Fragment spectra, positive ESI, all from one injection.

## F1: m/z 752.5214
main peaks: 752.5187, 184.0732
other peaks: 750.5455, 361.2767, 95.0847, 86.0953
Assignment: Fragments are those of a phosphatidylcholine. Mass fits PC 34:5, C42H74NO8P, as [M+H]+. Retention time: 1363 s.
Assigned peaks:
- 86.0953 C5H12N+
- 95.0847 C7H11+
- 184.0732 C5H15NO4P+
- 752.5187 C42H75NO8P+ (precursor)

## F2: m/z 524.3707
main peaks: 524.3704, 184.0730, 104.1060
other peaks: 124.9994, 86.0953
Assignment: Level 3: LPC 18:0 | C26H54NO7P | [M+H]+. Retention time: 797 s.
Assigned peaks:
- 86.0953 C5H12N+
- 104.1060 C5H14NO+
- 124.9994 C2H6O4P+
- 184.0730 C5H15NO4P+
- 524.3704 C26H55NO7P+ (precursor)

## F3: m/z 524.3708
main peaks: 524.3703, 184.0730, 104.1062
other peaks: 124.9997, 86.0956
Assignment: [M+H]+ of LPC 18:0, C26H54NO7P (rule-based lipid annotation). Retention time: 798 s.
Assigned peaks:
- 86.0956 C5H12N+
- 104.1062 C5H14NO+
- 124.9997 C2H6O4P+
- 184.0730 C5H15NO4P+
- 524.3703 C26H55NO7P+ (precursor)

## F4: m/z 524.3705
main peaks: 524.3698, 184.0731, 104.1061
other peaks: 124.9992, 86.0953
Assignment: Fragments are those of a lysophosphatidylcholine. Mass fits LPC 18:0, C26H54NO7P, as [M+H]+. Retention time: 795 s.
Assigned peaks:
- 86.0953 C5H12N+
- 104.1061 C5H14NO+
- 124.9992 C2H6O4P+
- 184.0731 C5H15NO4P+
- 524.3698 C26H55NO7P+ (precursor)

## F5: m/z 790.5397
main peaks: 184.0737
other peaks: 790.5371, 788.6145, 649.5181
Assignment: Composition C45H77NO8P+; not identified further. Class: Glycerophospholipids. Estimated probability 1.00. Retention time: 1221 s.
Assigned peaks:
- 184.0737 C12H10NO+
- 649.5181 C43H69O4+
- 790.5371 C45H77NO8P+ (precursor)

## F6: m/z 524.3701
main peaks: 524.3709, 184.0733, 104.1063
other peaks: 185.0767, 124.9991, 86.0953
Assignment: [M+H]+ of LPC 18:0, C26H54NO7P (rule-based lipid annotation). Retention time: 780 s.
Assigned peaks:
- 86.0953 C5H12N+
- 104.1063 C5H14NO+
- 124.9991 C2H6O4P+
- 524.3709 C26H55NO7P+ (precursor)

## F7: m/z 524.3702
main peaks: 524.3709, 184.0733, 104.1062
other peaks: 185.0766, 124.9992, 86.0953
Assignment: Level 3: LPC 18:0 | C26H54NO7P | [M+H]+. Retention time: 783 s.
Assigned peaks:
- 86.0953 C5H12N+
- 104.1062 C5H14NO+
- 124.9992 C2H6O4P+
- 524.3709 C26H55NO7P+ (precursor)

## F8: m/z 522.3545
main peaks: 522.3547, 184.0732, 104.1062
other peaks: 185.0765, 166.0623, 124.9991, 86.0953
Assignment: Level 3: LPC 18:1 | C26H52NO7P | [M+H]+. Retention time: 728 s.
Assigned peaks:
- 86.0953 C5H12N+
- 104.1062 C5H14NO+
- 124.9991 C2H6O4P+
- 166.0623 C5H13NO3P+
- 184.0732 C5H15NO4P+
- 522.3547 C26H53NO7P+ (precursor)

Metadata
Organism or sample type: Mus musculus
Acquired on: impact II
Preparation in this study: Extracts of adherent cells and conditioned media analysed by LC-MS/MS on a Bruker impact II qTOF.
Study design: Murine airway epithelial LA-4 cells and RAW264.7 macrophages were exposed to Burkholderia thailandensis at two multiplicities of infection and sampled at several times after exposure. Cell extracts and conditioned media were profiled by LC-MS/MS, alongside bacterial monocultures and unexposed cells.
Sample metadata: strain: RAW264.7; material: cells; time: 24 h post exposure; treatment: unexposed control
Project: Burkholderia thailandensis-exposed Murine Airway Epithelial and Murine Macrophage Cells and Monocultures
Repository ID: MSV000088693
